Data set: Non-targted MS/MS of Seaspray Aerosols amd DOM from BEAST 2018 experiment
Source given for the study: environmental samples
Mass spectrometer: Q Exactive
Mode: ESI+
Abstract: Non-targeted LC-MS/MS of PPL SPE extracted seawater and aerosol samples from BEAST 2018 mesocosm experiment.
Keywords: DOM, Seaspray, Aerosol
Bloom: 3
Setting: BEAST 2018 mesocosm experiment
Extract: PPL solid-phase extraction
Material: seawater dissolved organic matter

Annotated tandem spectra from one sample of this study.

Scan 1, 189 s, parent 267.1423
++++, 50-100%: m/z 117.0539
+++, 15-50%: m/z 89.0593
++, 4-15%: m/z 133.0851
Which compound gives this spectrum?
Ion C11H23O7+, likely [M+H]+ of C11H22O7; structure open. (p = 1.00).
Candidates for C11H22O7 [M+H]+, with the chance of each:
  COC(=O)COCCOCCOCCOCCO, p=0.37
  other, p=0.63
Peaks:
  133.0851 C6H13O3+
  117.0539 C5H9O3+
  89.0593 C4H9O2+

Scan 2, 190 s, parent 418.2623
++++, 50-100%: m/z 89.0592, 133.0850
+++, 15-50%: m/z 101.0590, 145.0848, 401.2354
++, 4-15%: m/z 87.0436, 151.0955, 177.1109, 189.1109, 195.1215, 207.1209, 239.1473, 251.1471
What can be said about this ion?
Ion C17H40NO10+, likely [M+NH4]+ of C17H36O10; structure open. Likely class: Glycerolipids. (p = 1.00).
Candidates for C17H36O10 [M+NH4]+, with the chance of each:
  OCCOCCOCCOCCOCCOCC(O)COCCOCCO (in silico), p=0.08
  OCCOCCOCCOCCOCC(O)COCCOCCOCCO (in silico), p=0.07
  other, p=0.85
Peaks:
  401.2354 C17H37O10+ loss of NH3
  239.1473 C10H23O6+
  207.1209 C9H19O5+
  195.1215 C8H19O5+
  189.1109 C9H17O4+
  177.1109 C8H17O4+
  151.0955 C6H15O4+
  145.0848 C7H13O3+
  133.0850 C6H13O3+
  101.0590 C5H9O2+
  89.0592 C4H9O2+
  87.0436 C4H7O2+

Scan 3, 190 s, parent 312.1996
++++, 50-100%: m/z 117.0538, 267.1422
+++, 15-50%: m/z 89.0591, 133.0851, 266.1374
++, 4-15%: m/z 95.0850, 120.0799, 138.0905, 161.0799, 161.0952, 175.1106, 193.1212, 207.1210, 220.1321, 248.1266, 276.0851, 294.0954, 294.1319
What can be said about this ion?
Ion C13H30NO7+, likely [M+NH4]+ of C13H26O7; structure open. (p = 0.96).
Candidates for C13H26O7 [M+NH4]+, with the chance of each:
  CCOCCOCCOCCOCCOCC(=O)OC, p=0.11
  other, p=0.89
Peaks:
  267.1422 C11H23O7+ loss of C2H7N
  207.1210 C9H19O5+
  193.1212 C12H17O2+
  161.0952 C11H13O+
  161.0799 C7H13O4+
  133.0851 C6H13O3+
  117.0538 C5H9O3+
  95.0850 C7H11+
  89.0591 C4H9O2+

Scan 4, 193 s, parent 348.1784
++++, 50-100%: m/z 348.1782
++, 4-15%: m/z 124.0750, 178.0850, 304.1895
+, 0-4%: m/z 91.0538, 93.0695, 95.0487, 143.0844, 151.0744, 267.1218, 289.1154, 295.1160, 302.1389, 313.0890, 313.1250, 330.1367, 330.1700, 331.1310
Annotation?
Tentative composition C19H26NO5+. (p = 0.73).
Peaks:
  348.1782 C19H26NO5+ precursor
  304.1895 C18H26NO3+ loss of CO2
  267.1218 C14H19O5+ loss of C5H7N
  178.0850 C10H12NO2+
  151.0744 C9H11O2+
  143.0844 C11H11+
  124.0750 C7H10NO+
  95.0487 C6H7O+
  93.0695 C7H9+
  91.0538 C7H7+

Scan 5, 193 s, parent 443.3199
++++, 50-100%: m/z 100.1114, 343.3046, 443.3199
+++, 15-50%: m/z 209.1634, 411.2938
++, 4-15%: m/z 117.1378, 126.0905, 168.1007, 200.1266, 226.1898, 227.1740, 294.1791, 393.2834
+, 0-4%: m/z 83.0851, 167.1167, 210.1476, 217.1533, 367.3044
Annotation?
Ion C22H43N4O5+, likely [M+H]+ of C22H42N4O5; structure open. (p = 0.97).
Candidates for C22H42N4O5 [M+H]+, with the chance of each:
  COC(=O)CC(=O)NCCCCCCNC(=O)CCCCC(=O)NCCCCCCN (in silico), p=0.16
  other, p=0.84
Peaks:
  443.3199 C22H43N4O5+ precursor
  411.2938 C21H39N4O4+ loss of CH4O
  393.2834 C21H37N4O3+ loss of CH6O2
  367.3044 C20H39N4O2+ loss of C2H4O3
  343.3046 C18H39N4O2+
  227.1740 C12H23N2O2+
  226.1898 C12H24N3O+
  217.1533 C10H21N2O3+
  210.1476 C12H20NO2+
  209.1634 C12H21N2O+
  200.1266 C10H18NO3+
  168.1007 C9H14NO2+
  167.1167 C9H15N2O+
  126.0905 C7H12NO+
  117.1378 C6H17N2+
  100.1114 C6H14N+
  83.0851 C6H11+
